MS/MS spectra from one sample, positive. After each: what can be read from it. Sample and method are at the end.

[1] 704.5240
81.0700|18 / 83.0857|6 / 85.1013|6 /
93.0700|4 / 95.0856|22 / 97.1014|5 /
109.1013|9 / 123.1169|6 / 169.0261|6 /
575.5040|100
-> Ion formula C38H75NO8P+; adduct and structure open. Estimated probability 1.00. Elutes at 342 s.
Assigned peaks: 575.5040 C37H67O4+ | 169.0261 C4H10O5P+ | 123.1169 C9H15+ | 109.1013 C8H13+ | 97.1014 C7H13+ | 95.0856 C7H11+ | 93.0700 C7H9+ | 85.1013 C6H13+ | 83.0857 C6H11+ | 81.0700 C6H9+

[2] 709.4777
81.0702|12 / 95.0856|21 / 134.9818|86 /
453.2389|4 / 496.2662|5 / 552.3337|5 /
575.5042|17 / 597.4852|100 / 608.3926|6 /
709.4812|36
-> Likely formula C38H71O8P ([M+Na]+, ion C38H71NaO8P+). Likely class: Glycerophospholipids. Estimated probability 0.97. Elutes at 343 s.
Assigned peaks: 709.4812 precursor | 453.2389 C22H39NaO6P+ | 134.9818 CH5NaO4P+ | 95.0856 C7H11+ | 81.0702 C6H9+
Chance of each structure for C38H71O8P [M+Na]+: 0.30 CCCCCC=CCC=CCCCCCCCC(=O)OC(COC(=O)CCCCCCCCCCCCCCC)COP(=O)(O)OC | 0.05 CCCCCC=CCC=CCCCCCCCC(=O)OCC(COP(=O)(O)OC)OC(=O)CCCCCCCCCCCCCCC (in silico) | 0.04 CCCCCCC=CCC=CCCCCCCCC(=O)OC(COC(=O)CCCCCCCCCCCCCC)COP(=O)(O)OC | 0.03 CCCCCC=CCC=CCCCCCCCCCC(=O)OC(COC(=O)CCCCCCCCCCCCC)COP(=O)(O)OC | 0.58 none of these

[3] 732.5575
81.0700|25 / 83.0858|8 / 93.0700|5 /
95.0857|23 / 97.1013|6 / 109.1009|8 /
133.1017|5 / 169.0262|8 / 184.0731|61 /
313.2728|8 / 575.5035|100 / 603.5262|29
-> Fragments are those of a phosphatidylcholine. Mass fits PC 32:1, C40H78NO8P, as [M+H]+. Elutes at 344 s.
Assigned peaks: 575.5035 C37H67O4+ | 313.2728 C19H37O3+ | 184.0731 C5H15NO4P+ | 169.0262 C4H10O5P+ | 133.1017 C10H13+ | 109.1009 C8H13+ | 97.1013 C7H13+ | 95.0857 C7H11+ | 93.0700 C7H9+ | 83.0858 C6H11+ | 81.0700 C6H9+

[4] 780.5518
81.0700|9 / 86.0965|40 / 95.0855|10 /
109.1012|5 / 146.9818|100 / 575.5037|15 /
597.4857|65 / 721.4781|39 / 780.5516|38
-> Likely formula C42H80NO8P ([M+Na]+, ion C42H80NNaO8P+). Estimated probability 0.99. Elutes at 346 s.
Assigned peaks: 780.5516 precursor | 721.4781 C39H71NaO8P+ (C3H9N lost) | 146.9818 C2H5NaO4P+ | 109.1012 C8H13+ | 95.0855 C7H11+ | 86.0965 C5H12N+ | 81.0700 C6H9+

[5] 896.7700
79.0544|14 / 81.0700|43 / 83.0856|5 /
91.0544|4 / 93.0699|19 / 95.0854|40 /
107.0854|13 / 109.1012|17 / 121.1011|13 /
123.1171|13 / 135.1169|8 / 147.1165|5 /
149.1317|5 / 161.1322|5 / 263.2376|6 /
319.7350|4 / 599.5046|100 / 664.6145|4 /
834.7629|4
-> triacylglycerol; TG 54:6; C57H98O6; [M+NH4]+. Only the total of carbons and double bonds is known. Elutes at 347 s.
Assigned peaks: 599.5046 C39H67O4+ | 263.2376 C18H31O+ | 161.1322 C12H17+ | 149.1317 C11H17+ | 147.1165 C11H15+ | 135.1169 C10H15+ | 123.1171 C9H15+ | 121.1011 C9H13+ | 109.1012 C8H13+ | 107.0854 C8H11+ | 95.0854 C7H11+ | 93.0699 C7H9+ | 91.0544 C7H7+ | 83.0856 C6H11+ | 81.0700 C6H9+ | 79.0544 C6H7+

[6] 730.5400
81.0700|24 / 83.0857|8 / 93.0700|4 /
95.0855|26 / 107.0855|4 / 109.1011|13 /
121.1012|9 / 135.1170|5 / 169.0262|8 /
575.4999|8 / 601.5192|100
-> Ion formula C40H77NO8P+; adduct and structure open. Estimated probability 0.92. Elutes at 347 s.
Assigned peaks: 601.5192 C39H69O4+ | 169.0262 C4H10O5P+ | 135.1170 C10H15+ | 121.1012 C9H13+ | 109.1011 C8H13+ | 107.0855 C8H11+ | 95.0855 C7H11+ | 93.0700 C7H9+ | 83.0857 C6H11+ | 81.0700 C6H9+

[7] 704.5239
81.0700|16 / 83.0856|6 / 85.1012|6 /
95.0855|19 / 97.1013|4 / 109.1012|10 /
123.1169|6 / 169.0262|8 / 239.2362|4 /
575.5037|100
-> Ion formula C38H75NO8P+; adduct and structure open. Estimated probability 1.00. Elutes at 348 s.
Assigned peaks: 575.5037 C37H67O4+ | 239.2362 C16H31O+ | 169.0262 C4H10O5P+ | 123.1169 C9H15+ | 109.1012 C8H13+ | 97.1013 C7H13+ | 95.0855 C7H11+ | 85.1012 C6H13+ | 83.0856 C6H11+ | 81.0700 C6H9+

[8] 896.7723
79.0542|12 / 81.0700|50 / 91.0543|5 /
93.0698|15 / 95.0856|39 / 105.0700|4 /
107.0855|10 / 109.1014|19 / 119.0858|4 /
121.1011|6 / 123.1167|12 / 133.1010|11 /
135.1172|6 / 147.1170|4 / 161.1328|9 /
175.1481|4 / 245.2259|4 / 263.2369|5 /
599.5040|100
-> Level 3: TG 54:6 | C57H98O6 | [M+NH4]+. Elutes at 349 s.
Assigned peaks: 599.5040 C39H67O4+ | 263.2369 C18H31O+ | 245.2259 C18H29+ | 175.1481 C13H19+ | 161.1328 C12H17+ | 147.1170 C11H15+ | 135.1172 C10H15+ | 133.1010 C10H13+ | 123.1167 C9H15+ | 121.1011 C9H13+ | 119.0858 C9H11+ | 109.1014 C8H13+ | 107.0855 C8H11+ | 105.0700 C8H9+ | 95.0856 C7H11+ | 93.0698 C7H9+ | 91.0543 C7H7+ | 81.0700 C6H9+ | 79.0542 C6H7+

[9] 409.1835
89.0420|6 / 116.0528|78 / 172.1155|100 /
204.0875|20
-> Unassigned. Elutes at 350 s.

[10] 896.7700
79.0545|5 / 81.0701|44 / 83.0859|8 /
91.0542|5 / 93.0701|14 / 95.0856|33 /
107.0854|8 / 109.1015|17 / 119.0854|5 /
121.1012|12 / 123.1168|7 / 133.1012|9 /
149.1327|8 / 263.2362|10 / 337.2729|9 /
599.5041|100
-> triacylglycerol; TG 54:6; C57H98O6; [M+NH4]+. Elutes at 351 s.
Assigned peaks: 599.5041 C39H67O4+ | 337.2729 C21H37O3+ | 263.2362 C18H31O+ | 149.1327 C11H17+ | 133.1012 C10H13+ | 123.1168 C9H15+ | 121.1012 C9H13+ | 119.0854 C9H11+ | 109.1015 C8H13+ | 107.0854 C8H11+ | 95.0856 C7H11+ | 93.0701 C7H9+ | 91.0542 C7H7+ | 83.0859 C6H11+ | 81.0701 C6H9+ | 79.0545 C6H7+

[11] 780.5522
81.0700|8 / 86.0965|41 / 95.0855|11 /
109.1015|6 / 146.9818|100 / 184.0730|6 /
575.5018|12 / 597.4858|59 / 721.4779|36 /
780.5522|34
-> Likely formula C42H80NO8P ([M+Na]+, ion C42H80NNaO8P+). Estimated probability 0.99. Elutes at 352 s.
Assigned peaks: 780.5522 precursor | 721.4779 C39H71NaO8P+ (C3H9N lost) | 146.9818 C2H5NaO4P+ | 109.1015 C8H13+ | 95.0855 C7H11+ | 86.0965 C5H12N+ | 81.0700 C6H9+

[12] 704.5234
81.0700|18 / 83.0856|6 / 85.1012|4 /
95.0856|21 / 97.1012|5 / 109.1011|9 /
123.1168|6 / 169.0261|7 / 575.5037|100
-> Ion formula C38H75NO8P+; adduct and structure open. Estimated probability 1.00. Elutes at 354 s.
Assigned peaks: 575.5037 C37H67O4+ | 169.0261 C4H10O5P+ | 123.1168 C9H15+ | 109.1011 C8H13+ | 97.1012 C7H13+ | 95.0856 C7H11+ | 85.1012 C6H13+ | 83.0856 C6H11+ | 81.0700 C6H9+

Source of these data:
Organism or sample type: Zea mays
MS platform: Q-Exactive
Study design: Time-course metabolomics of sprouting corn seeds, roots and sprouts, comparing uninoculated controls with seeds treated with Bacillus subtilis (SRF) and a wild-type Bacillus strain (WT). The design samples four time points across plant tissues.
Preparation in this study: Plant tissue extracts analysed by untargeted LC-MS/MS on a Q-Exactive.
Material: root
Time: time point T4
Treatment: uninoculated control
Dataset: Corn Time Laps II
Accession: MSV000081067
